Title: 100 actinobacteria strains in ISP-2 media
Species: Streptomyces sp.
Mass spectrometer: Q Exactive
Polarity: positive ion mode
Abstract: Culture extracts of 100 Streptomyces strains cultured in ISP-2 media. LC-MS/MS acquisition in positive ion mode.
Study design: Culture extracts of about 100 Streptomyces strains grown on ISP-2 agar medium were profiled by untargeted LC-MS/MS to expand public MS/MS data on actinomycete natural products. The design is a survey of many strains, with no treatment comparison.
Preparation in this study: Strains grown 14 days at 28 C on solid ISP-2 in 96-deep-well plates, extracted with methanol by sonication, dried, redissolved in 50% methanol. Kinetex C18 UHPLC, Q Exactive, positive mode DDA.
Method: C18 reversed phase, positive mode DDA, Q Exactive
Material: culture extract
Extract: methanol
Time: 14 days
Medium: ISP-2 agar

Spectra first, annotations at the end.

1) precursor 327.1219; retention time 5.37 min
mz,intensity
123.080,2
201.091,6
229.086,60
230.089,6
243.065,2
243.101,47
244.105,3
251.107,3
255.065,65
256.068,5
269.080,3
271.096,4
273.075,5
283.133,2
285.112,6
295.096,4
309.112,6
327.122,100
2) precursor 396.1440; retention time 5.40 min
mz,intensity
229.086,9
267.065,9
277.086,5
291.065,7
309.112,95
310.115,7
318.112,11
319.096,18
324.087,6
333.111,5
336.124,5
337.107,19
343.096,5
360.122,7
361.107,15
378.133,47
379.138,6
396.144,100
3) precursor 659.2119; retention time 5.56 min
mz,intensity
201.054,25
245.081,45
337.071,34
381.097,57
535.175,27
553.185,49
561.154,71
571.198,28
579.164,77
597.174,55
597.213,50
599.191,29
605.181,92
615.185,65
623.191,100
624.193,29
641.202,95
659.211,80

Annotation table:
1 (327.1219): Ion formula C19H19O5+; adduct and structure open.
Assigned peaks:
  201.091: C13H13O2+
  229.086: C14H13O3+ loss of C5H6O2
  243.101: C15H15O3+ loss of C4H4O2
  251.107: C17H15O2+ loss of C2H4O3
  255.065: C15H11O4+ loss of C4H8O
  269.080: C16H13O4+ loss of C3H6O
  271.096: C16H15O4+ loss of C3H4O
  273.075: C15H13O5+ loss of C4H6
  285.112: C17H17O4+ loss of C2H2O
  295.096: C18H15O4+ loss of CH4O
  309.112: C19H17O4+ loss of H2O
  327.122: C19H19O5+ precursor
2 (396.1440): Ion formula C22H22NO6+; adduct and structure open.
Assigned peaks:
  229.086: C14H13O3+
  267.065: C16H11O4+
  277.086: C18H13O3+
  291.065: C18H11O4+
  309.112: C19H17O4+ loss of C3H5NO2
  318.112: C20H16NO3+ loss of C2H6O3
  319.096: C20H15O4+ loss of C2H7NO2
  324.087: C18H14NO5+ loss of C4H8O
  333.111: C21H17O4+ loss of CH5NO2
  336.124: C20H18NO4+ loss of C2H4O2
  337.107: C20H17O5+ loss of C2H5NO
  343.096: C22H15O4+ loss of 2 H2O + NH3
  360.122: C22H18NO4+ loss of 2 H2O
  361.107: C22H17O5+ loss of H2O + NH3
  378.133: C22H20NO5+ loss of H2O
  396.144: C22H22NO6+ precursor
3 (659.2119): Best ion formula, uncertain: C36H35O12+.
Assigned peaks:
  201.054: C12H9O3+
  245.081: C14H13O4+
  337.071: C19H13O6+
  381.097: C21H17O7+
  535.175: C33H27O7+
  553.185: C33H29O8+
  561.154: C34H25O8+ loss of C2H10O4
  571.198: C33H31O9+ loss of C3H4O3
  579.164: C34H27O9+ loss of C2H8O3
  597.174: C34H29O10+ loss of C2H6O2
  597.213: C35H33O9+ loss of CH2O3
  599.191: C34H31O10+ loss of C2H4O2
  605.181: C36H29O9+ loss of 3 H2O
  615.185: C34H31O11+ loss of C2H4O
  623.191: C36H31O10+ loss of 2 H2O
  641.202: C36H33O11+ loss of H2O
  659.211: C36H35O12+ precursor
